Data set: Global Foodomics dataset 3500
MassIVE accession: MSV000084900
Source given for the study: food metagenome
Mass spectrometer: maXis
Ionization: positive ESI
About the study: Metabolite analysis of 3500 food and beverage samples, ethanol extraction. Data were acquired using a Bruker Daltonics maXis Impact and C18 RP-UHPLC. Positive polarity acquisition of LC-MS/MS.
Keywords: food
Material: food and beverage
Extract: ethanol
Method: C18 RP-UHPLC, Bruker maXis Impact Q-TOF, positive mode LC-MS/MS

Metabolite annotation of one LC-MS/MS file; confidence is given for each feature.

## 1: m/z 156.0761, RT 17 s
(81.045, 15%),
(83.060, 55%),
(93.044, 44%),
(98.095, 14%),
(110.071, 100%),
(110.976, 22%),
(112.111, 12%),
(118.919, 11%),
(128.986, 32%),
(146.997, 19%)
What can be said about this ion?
Composition C6H10N3O2+; not identified further. Likely class: Carboxylic acids and derivatives. Possibly formed in the source.
Peaks:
  110.071 C5H8N3+
  93.044 C5H5N2+
  83.060 C4H7N2+
  81.045 C4H5N2+

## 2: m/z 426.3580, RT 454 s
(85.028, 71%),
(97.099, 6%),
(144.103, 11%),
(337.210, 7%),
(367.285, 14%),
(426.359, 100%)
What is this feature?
Composition C25H48NO4+; not identified further.
Peaks:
  426.359 C25H48NO4+ (precursor)
  367.285 C22H39O4+
  85.028 C4H5O2+

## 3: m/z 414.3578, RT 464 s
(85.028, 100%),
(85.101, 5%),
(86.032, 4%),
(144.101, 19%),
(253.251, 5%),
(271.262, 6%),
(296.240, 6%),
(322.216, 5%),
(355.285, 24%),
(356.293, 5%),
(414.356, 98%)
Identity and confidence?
CAR 17:0, C24H47NO4, [M+H]+; acylcarnitine by its class-specific fragments.
Peaks:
  414.356 C24H48NO4+ (precursor)
  355.285 C21H39O4+
  271.262 C17H35O2+
  85.101 C6H13+
  85.028 C4H5O2+

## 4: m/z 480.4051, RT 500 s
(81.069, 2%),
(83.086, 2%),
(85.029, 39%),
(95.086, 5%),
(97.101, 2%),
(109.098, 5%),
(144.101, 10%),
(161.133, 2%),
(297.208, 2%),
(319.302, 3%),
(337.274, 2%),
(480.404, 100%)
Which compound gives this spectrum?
Composition C29H54NO4+; not identified further. Likely class: Fatty Acyls.
Peaks:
  480.404 C29H54NO4+ (precursor)
  337.274 C21H37O3+
  161.133 C12H17+
  144.101 C7H14NO2+
  97.101 C7H13+
  95.086 C7H11+
  85.029 C4H5O2+
  83.086 C6H11+
  81.069 C6H9+

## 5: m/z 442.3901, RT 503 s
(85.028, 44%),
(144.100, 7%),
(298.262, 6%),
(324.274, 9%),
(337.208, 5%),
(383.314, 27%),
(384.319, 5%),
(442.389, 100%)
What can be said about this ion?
CAR 19:0, C26H51NO4, [M+H]+; acylcarnitine by its class-specific fragments.
Peaks:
  442.389 C26H52NO4+ (precursor)
  383.314 C23H43O4+
  85.028 C4H5O2+

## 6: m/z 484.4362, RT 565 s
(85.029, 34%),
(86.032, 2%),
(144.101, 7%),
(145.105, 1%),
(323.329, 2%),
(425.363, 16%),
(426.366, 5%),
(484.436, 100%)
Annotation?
Fragments are those of a acylcarnitine. Mass fits CAR 22:0, C29H57NO4, as [M+H]+.
Peaks:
  484.436 C29H58NO4+ (precursor)
  425.363 C26H49O4+
  323.329 C22H43O+
  144.101 C7H14NO2+
  85.029 C4H5O2+

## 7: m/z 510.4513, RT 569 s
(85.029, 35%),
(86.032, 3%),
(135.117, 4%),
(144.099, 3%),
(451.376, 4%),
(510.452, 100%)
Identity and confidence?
Composition C31H60NO4+; not identified further. Likely class: Fatty Acyls.
Peaks:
  510.452 C31H60NO4+ (precursor)
  451.376 C28H51O4+
  135.117 C10H15+
  85.029 C4H5O2+

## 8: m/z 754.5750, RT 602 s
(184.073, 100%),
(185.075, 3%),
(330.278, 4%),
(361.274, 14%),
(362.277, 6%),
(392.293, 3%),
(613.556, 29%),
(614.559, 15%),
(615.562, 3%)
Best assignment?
Composition C43H81NO7P+; not identified further. Likely class: Glycerophospholipids.
Peaks:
  613.556 C41H73O3+
  361.274 C23H37O3+

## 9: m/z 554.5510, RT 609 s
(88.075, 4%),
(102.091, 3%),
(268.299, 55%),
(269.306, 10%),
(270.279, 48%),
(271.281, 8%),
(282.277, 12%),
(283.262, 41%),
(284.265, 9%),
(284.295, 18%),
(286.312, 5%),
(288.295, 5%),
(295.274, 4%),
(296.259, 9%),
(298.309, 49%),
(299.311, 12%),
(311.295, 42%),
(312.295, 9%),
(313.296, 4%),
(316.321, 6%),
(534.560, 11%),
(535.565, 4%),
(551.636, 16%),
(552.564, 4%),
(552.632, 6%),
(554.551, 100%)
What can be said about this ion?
Composition C35H72NO3+; not identified further.
Peaks:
  554.551 C35H72NO3+ (precursor)
  316.321 C19H42NO2+
  311.295 C20H39O2+
  298.309 C19H40NO+
  296.259 C18H34NO2+
  284.295 C18H38NO+
  283.262 C18H35O2+
  282.277 C18H36NO+
  270.279 C17H36NO+
  268.299 C18H38N+

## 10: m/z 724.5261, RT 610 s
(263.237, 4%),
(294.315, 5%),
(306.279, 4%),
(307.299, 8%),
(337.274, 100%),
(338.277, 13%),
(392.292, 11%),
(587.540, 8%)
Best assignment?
Lipid PE O-36:5 (C41H74NO7P, [M+H]+); chains and positions are not fixed.
Peaks:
  587.540 C39H71O3+
  337.274 C21H37O3+
  307.299 C21H39O+
  294.315 C20H40N+

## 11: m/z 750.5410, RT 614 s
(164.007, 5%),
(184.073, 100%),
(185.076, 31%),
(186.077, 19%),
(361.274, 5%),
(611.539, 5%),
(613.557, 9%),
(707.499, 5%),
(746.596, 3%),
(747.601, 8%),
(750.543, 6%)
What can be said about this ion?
Composition C41H78NNaO7P+; not identified further. Likely class: Glycerophospholipids. Another ion of the same compound would help confirm this.
Peaks:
  750.543 C41H78NNaO7P+ (precursor)
  707.499 C39H73NaO7P+
  361.274 C23H37O3+
  164.007 C2H8NNaO4P+

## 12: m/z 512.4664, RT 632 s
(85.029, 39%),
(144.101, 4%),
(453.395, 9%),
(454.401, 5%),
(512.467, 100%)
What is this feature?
Composition C31H62NO4+; not identified further. Likely class: Fatty Acyls.
Peaks:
  512.467 C31H62NO4+ (precursor)
  453.395 C28H53O4+
  85.029 C4H5O2+

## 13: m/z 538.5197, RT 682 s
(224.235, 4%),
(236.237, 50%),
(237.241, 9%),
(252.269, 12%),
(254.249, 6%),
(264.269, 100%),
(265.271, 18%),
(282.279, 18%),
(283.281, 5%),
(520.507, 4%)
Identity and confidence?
Level 3: Cer 34:1;O2 | C34H67NO3 | [M+H]+. Only the total of carbons and double bonds is known.
Peaks:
  520.507 C34H66NO2+
  282.279 C18H36NO+
  264.269 C18H34N+
  252.269 C17H34N+
  236.237 C16H30N+

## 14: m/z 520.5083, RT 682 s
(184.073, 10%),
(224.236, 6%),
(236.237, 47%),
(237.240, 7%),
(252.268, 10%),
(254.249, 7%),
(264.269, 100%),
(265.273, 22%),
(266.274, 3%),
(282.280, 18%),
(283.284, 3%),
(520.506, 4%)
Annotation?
Level 3: Cer 34:1;O2 | C34H67NO3 | [M+H-H2O]+. Sum composition; the individual chains are not resolved.
Peaks:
  520.506 C34H66NO2+ (precursor)
  282.280 C18H36NO+
  264.269 C18H34N+
  254.249 C16H32NO+
  252.268 C17H34N+
  236.237 C16H30N+
  224.236 C15H30N+
